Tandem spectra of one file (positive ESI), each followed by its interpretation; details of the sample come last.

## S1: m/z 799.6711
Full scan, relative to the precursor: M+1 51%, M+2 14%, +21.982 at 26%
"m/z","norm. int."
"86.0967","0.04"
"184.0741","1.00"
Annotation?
[M+H]+ of SM 41:2;O2, C46H91N2O6P. Elutes at 13.8 min. Energy setting: 27.5.
Peaks:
184.0741 C5H15NO4P+

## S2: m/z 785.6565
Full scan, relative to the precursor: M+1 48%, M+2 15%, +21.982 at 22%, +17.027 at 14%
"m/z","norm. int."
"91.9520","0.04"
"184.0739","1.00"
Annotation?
Lipid: SM 40:2;O2 (C45H89N2O6P, [M+H]+). Only the total of carbons and double bonds is known. Elutes at 13.7 min. Energy setting: 27.5.
Peaks:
184.0739 C5H15NO4P+

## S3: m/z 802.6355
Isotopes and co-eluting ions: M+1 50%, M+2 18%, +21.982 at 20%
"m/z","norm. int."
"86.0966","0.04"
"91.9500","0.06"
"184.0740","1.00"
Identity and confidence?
PC 37:1, C45H88NO8P, [M+H]+; phosphatidylcholine by its class-specific fragments. Elutes at 13.6 min. Energy setting: 27.5.
Peaks:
184.0740 C5H15NO4P+

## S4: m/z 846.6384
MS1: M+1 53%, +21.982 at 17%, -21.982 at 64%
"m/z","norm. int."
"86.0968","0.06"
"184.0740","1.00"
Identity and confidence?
Level 3: PC O-42:7 | C50H88NO7P | [M+H]+. Elutes at 13.7 min. Energy setting: 27.5.
Peaks:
86.0968 C5H12N+
184.0740 C5H15NO4P+

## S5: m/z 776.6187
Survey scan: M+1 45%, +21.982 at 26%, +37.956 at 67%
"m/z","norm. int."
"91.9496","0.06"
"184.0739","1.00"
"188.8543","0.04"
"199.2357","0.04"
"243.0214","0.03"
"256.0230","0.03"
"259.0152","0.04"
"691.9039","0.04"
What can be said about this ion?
Fragments are those of a phosphatidylcholine. Mass fits PC 35:0, C43H86NO8P, as [M+H]+. Elutes at 13.4 min. Energy setting: 27.5.
Peaks:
184.0739 C5H15NO4P+

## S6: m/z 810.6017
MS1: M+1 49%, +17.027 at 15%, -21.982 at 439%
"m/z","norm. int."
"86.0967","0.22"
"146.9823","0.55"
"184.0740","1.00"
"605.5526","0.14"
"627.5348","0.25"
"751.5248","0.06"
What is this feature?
The ion is C44H86NNaO8P+. Class: Glycerophospholipids. Elutes at 13.8 min. Energy setting: 27.5.
Peaks:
86.0967 C5H12N+
146.9823 C2H5NaO4P+
751.5248 C41H77NaO8P+

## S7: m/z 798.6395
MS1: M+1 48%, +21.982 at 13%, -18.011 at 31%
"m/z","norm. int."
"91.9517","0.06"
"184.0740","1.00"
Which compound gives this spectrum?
[M+H]+ of PC O-38:3, C46H88NO7P (rule-based lipid annotation). Elutes at 13.6 min. Energy setting: 27.5.
Peaks:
184.0740 C5H15NO4P+

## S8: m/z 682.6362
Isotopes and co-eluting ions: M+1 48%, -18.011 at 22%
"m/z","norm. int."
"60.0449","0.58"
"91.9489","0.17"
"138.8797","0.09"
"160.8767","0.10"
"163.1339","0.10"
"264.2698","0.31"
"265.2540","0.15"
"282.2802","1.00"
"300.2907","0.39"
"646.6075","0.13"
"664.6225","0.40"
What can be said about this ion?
Likely formula C42H83NO5 ([M+H]+, ion C42H84NO5+). Class: Sphingolipids. Elutes at 13.9 min. Energy setting: 27.5.
Peaks:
60.0449 C2H6NO+
163.1339 C8H19O3+
264.2698 C18H34N+
265.2540 C18H33O+
282.2802 C18H36NO+
300.2907 C18H38NO2+
664.6225 C42H82NO4+

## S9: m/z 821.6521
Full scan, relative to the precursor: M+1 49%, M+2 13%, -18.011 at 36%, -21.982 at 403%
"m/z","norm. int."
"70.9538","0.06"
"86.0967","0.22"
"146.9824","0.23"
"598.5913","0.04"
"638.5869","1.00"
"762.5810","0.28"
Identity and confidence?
Likely formula C46H91N2O6P ([M+Na]+, ion C46H91N2NaO6P+). Class: Sphingolipids. Elutes at 13.8 min. Energy setting: 27.5.
Peaks:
86.0967 C5H12N+
146.9824 C2H5NaO4P+
762.5810 C43H82NNaO6P+

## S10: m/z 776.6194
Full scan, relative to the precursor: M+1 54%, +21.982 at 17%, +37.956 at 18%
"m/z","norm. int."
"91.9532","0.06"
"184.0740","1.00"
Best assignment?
phosphatidylcholine; PC 35:0; C43H86NO8P; [M+H]+. Elutes at 13.9 min. Energy setting: 27.5.
Peaks:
184.0740 C5H15NO4P+

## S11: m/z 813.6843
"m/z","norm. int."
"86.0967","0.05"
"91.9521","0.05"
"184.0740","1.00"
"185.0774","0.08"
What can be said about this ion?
[M+H]+ of SM 42:2;O2, C47H93N2O6P. Elutes at 13.8 min. Energy setting: 27.5.
Peaks:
86.0967 C5H12N+
184.0740 C5H15NO4P+

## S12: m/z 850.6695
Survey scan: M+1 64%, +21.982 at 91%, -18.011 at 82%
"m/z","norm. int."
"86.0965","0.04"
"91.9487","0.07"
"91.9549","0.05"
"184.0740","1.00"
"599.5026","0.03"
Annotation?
ether phosphatidylcholine; PC O-42:5; C50H92NO7P; [M+H]+. Only the total of carbons and double bonds is known. Elutes at 13.5 min. Energy setting: 27.5.
Peaks:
86.0965 C5H12N+
184.0740 C5H15NO4P+

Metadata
Mass spectrometer: Thermo Q Exactive Orbitrap
Run type: pooled QC
Sample metadata: chromatography: Reversed phase; Thermo Acclaim C30 (150 x 2.1mm,3um); material: Blood (plasma)
Data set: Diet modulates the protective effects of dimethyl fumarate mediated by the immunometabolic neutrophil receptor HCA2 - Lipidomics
